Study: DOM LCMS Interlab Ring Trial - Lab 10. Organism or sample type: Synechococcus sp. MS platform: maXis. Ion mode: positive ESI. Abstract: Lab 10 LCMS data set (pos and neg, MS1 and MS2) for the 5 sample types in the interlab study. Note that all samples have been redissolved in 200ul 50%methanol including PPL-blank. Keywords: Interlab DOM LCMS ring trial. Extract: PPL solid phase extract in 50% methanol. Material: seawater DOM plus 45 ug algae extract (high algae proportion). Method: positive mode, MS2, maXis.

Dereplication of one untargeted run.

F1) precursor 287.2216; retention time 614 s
145.0998 88 C11H13+ (C5H18O4 lost)
147.1158 16 C11H15+ (C5H16O4 lost)
149.0946 13 C10H13O+ (C6H18O3 lost)
149.1313 48 C11H17+ (C5H14O4 lost)
150.1357 13
151.1474 10 C11H19+ (C5H12O4 lost)
153.1266 11 C10H17O+ (C6H14O3 lost)
153.1633 6 C11H21+ (C5H10O4 lost)
159.1165 23
161.1319 16
163.1465 16
167.1430 6 C11H19O+ (C5H12O3 lost)
171.1389 8
177.1640 100 C13H21+ (C3H10O4 lost)
178.1660 10
187.1478 38 C14H19+ (C2H12O4 lost)
195.1733 30 C13H23O+ (C3H8O3 lost)
196.1763 7
Assignment: C16H31O4+; most likely C16H30O4 as [M+H]+. No structure assigned. Class: Fatty Acyls.

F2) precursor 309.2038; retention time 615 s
145.1003 92 C11H13+ (C5H17NaO4 lost)
147.0808 13 C10H11O+ (C6H19NaO3 lost)
147.1158 26 C11H15+ (C5H15NaO4 lost)
149.0948 9 C10H13O+ (C6H17NaO3 lost)
151.1112 100 C10H15O+ (C6H15NaO3 lost)
152.1135 10
157.1008 22 C12H13+ (C4H17NaO4 lost)
159.1136 10
161.0966 13
161.1318 22 C12H17+ (C4H13NaO4 lost)
163.1114 81 C11H15O+ (C5H15NaO3 lost)
165.1271 8 C11H17O+ (C5H13NaO3 lost)
171.1172 12 C13H15+ (C3H15NaO4 lost)
173.1317 10 C13H17+ (C3H13NaO4 lost)
175.1461 8
191.1429 8 C13H19O+ (C3H11NaO3 lost)
215.1824 8
241.1917 8
Assignment: C16H30NaO4+; most likely C16H30O4 as [M+Na]+. No structure assigned. Class: Fatty Acyls. Another ion of the same compound would help confirm this.

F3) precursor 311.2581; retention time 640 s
145.1007 5 C11H13+ (C8H22O3 lost)
147.1148 6
149.0967 4
149.1317 7 C11H17+ (C8H18O3 lost)
151.1106 3
151.1467 4
153.1267 41 C10H17O+ (C9H18O2 lost)
154.1294 4
159.1165 3
161.1325 3
163.1110 5 C11H15O+ (C8H20O2 lost)
169.1209 3
169.1587 17 C11H21O+ (C8H14O2 lost)
170.1608 4
181.1579 3
183.1374 100 C11H19O2+ (C8H16O lost)
184.1409 10
251.2366 5 C17H31O+ (C2H4O2 lost)
Assignment: The ion is C19H35O3+.

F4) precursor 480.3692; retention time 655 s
149.1322 4
156.1014 22 C8H14NO2+
157.1040 5
159.1160 4 C12H15+
163.1462 5
166.1576 16 C11H20N+
226.1796 100 C13H24NO2+
227.1841 16
240.1933 6
307.2274 4
350.3033 5 C22H40NO2+ (C6H10O3 lost)
364.3190 25 C23H42NO2+ (C5H8O3 lost)
365.3200 7
402.3423 4
434.3625 26 C27H48NO3+ (CH2O2 lost)
435.3668 9
462.3573 33 C28H48NO4+ (H2O lost)
463.3601 9
Assignment: The ion is C28H50NO5+.

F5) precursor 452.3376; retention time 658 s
174.0767 13
182.1176 6 C10H16NO2+
184.1326 100 C10H18NO2+
185.1359 9
198.1486 4 C11H20NO2+
262.2527 25 C18H32N+ (C8H14O5 lost)
263.2558 5
291.2678 7 C20H35O+ (C6H11NO4 lost)
308.2593 5
322.2737 55 C20H36NO2+ (C6H10O3 lost)
323.2772 14
332.2944 3
374.3049 10 C24H40NO2+ (C2H6O3 lost)
392.3153 28 C24H42NO3+ (C2H4O2 lost)
393.3189 7
402.3009 4
434.3267 35 C26H44NO4+ (H2O lost)
435.3295 7
Assignment: C26H46NO5+; most likely C26H45NO5 as [M+H]+. No structure assigned.

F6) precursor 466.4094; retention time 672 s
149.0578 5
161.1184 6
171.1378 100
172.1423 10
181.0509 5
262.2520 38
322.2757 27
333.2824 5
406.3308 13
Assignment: Not annotated.

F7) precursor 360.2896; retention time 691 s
146.0927 4
149.1198 5
190.1593 4 C13H20N+ (C10H18O2 lost)
300.2682 100 C21H34N+ (C2H4O2 lost)
301.2729 15
310.2534 22 C22H32N+ (CH6O2 lost)
328.2635 39 C22H34NO+ (CH4O lost)
360.2865 10 C23H38NO2+ precursor
Assignment: The ion is C23H38NO2+.

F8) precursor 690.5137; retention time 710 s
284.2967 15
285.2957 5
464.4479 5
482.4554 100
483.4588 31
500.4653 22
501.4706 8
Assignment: Not annotated.

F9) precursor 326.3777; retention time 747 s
162.9954 4
184.2041 5
186.2211 36 C12H28N+ (C10H20 lost)
187.2240 9
220.9568 3
326.3779 100 C22H48N+ precursor
Assignment: The ion is C22H48N+. Class: Organonitrogen compounds.

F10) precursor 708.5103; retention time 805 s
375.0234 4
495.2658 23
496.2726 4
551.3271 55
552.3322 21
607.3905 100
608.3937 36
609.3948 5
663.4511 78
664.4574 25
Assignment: Unknown.

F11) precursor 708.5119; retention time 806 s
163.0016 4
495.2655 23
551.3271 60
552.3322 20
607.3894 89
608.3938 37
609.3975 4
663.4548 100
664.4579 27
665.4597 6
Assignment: No confident match or formula.

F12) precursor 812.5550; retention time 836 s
239.2374 8 C16H31O+
257.2454 1
313.2737 100 C19H37O3+
314.2767 15
331.2852 3
465.2505 9 C22H41O8S+
466.2529 1
539.2874 18 C25H47O10S+
540.2933 3
551.5032 32 C35H67O4+
552.5051 11
553.5112 1
Assignment: SQDG 16:0_16:0, C41H78O12S, [M+NH4]+; sulfoquinovosyldiacylglycerol by its class-specific fragments.
